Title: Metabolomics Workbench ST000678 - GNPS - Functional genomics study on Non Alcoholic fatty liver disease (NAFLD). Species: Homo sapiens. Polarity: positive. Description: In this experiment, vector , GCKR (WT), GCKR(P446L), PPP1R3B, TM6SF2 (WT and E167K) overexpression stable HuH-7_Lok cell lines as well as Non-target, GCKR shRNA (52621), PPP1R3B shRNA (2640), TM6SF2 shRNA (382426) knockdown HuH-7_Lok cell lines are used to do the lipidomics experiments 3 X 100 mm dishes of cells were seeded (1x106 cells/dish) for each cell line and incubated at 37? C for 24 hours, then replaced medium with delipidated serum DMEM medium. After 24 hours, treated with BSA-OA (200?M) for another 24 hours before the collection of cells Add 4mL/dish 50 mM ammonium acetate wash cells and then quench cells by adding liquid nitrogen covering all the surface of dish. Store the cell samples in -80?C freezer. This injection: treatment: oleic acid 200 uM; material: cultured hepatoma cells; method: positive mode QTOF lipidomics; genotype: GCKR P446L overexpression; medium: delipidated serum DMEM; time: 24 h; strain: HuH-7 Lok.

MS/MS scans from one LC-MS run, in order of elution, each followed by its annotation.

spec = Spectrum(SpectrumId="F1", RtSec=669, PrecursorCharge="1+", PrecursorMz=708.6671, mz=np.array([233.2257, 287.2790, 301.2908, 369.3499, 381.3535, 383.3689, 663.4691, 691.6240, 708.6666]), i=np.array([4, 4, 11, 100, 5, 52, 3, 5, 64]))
CE 21:2, C48H82O2, [M+NH4]+; cholesteryl ester by its class-specific fragments.
Assigned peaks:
369.3499: C27H45+
381.3535: C28H45+
383.3689: C28H47+
708.6666: precursor

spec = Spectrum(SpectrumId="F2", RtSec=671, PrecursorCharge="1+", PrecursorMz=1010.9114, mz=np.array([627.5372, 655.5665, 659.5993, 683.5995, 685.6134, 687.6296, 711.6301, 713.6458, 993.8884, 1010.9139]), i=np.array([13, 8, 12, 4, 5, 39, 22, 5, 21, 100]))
Level 3: TG 62:5 | C65H116O6 | [M+NH4]+.
Assigned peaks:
627.5372: C41H71O4+
655.5665: C43H75O4+
659.5993: C43H79O4+
683.5995: C45H79O4+
685.6134: C45H81O4+
687.6296: C45H83O4+
711.6301: C47H83O4+
713.6458: C47H85O4+
993.8884: C65H117O6+ (NH3 lost)
1010.9139: precursor

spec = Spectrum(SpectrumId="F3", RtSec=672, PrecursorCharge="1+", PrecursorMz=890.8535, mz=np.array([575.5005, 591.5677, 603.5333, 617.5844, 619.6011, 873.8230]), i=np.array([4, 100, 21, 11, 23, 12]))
Best ion formula, uncertain: C57H112NO5+.
Assigned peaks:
591.5677: C39H75O3+
617.5844: C41H77O3+
619.6011: C41H79O3+
873.8230: C57H109O5+ (NH3 lost)
